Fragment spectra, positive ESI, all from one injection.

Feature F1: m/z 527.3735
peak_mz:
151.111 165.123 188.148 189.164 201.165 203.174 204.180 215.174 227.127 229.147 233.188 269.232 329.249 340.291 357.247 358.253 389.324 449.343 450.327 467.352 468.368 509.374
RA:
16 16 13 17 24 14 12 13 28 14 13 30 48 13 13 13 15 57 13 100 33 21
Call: The ion is C33H51O5+. Estimated probability 0.91. Retention 7.8 min.
Peak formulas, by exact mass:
- 151.111: C10H15O+
- 189.164: C14H21+
- 201.165: C15H21+
- 227.127: C12H19O4+
- 233.188: C16H25O+
- 329.249: C22H33O2+
- 389.324: C22H45O5+
- 449.343: C31H45O2+
- 467.352: C31H47O3+

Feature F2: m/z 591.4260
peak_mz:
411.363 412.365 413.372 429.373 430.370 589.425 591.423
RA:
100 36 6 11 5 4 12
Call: Likely formula C35H58O7 ([M+H]+, ion C35H59O7+). Estimated probability 0.92. Retention 7.1 min.
Peak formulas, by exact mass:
- 411.363: C29H47O+
- 429.373: C29H49O2+
- 591.423: C35H59O7+ (precursor)
Chance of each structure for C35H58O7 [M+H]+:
- CCC(CCC(C)C1CCC2C3C(=O)C=C4CC(OC5OC(CO)C(O)C(O)C5O)CCC4(C)C3CCC12C)C(C)C: 0.47
- something else: 0.53

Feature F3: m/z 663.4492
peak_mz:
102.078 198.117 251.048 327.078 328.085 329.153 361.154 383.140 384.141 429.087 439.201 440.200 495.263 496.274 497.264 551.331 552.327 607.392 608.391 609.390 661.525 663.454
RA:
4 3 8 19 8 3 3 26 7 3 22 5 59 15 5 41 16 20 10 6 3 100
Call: C42H63O4P, [M+H]+: Tris(2,4-di-tert-butylphenyl)phosphate or an isomer (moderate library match). CC(C)(C)c1cc(C(C)(C)C)ccc1OP(=O)(Oc1ccc(C(C)(C)C)cc1C(C)(C)C)Oc1ccc(C(C)(C)C)cc1C(C)(C)C. Retention 9.8 min.
Peak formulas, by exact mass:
- 328.085: C18H17O4P+•
- 383.140: C22H24O4P+
- 439.201: C26H32O4P+
- 495.263: C30H40O4P+
- 496.274: C30H41O4P+•
- 551.331: C34H48O4P+
- 607.392: C38H56O4P+
- 663.454: C42H64O4P+ (precursor)

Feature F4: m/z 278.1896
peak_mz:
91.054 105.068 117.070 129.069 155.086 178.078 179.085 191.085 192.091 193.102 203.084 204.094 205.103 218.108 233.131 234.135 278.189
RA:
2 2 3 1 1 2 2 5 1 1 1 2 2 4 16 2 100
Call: The ion is C20H24N+. Likely class: Dibenzocycloheptenes. Estimated probability 1.00. Retention 4.2 min.
Peak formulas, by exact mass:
- 91.054: C7H7+
- 117.070: C9H9+
- 129.069: C10H9+
- 155.086: C12H11+
- 179.085: C14H11+
- 191.085: C15H11+
- 193.102: C15H13+
- 204.094: C16H12+•
- 218.108: C17H14+•
- 233.131: C18H17+
- 278.189: C20H24N+ (precursor)

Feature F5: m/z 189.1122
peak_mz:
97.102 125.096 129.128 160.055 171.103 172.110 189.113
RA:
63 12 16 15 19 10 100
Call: The ion is C9H17O4+. Estimated probability 0.93. Retention 3.3 min.
Peak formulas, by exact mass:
- 97.102: C7H13+
- 125.096: C8H13O+
- 189.113: C9H17O4+ (precursor)

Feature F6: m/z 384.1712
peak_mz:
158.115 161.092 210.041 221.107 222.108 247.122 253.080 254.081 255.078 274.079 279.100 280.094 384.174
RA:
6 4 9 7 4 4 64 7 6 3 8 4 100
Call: C21H25N3O2S, [M+H]+: Quetiapine or an isomer (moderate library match). OCCOCCN1CCN(C2=Nc3ccccc3Sc3ccccc32)CC1. Compound class: Organoheterocyclic compounds / Benzothiazepines. Retention 3.5 min.
Peak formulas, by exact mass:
- 221.107: C15H13N2+
- 247.122: C17H15N2+
- 253.080: C15H13N2S+
- 279.100: C16H13N3O2+•
- 384.174: C21H26N3O2S+ (precursor)

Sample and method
Sample origin: Homo sapiens
MS platform: maXis
Preparation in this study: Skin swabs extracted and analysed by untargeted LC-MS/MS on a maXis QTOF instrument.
Material: skin swab
Clinical group: psoriasis
Title: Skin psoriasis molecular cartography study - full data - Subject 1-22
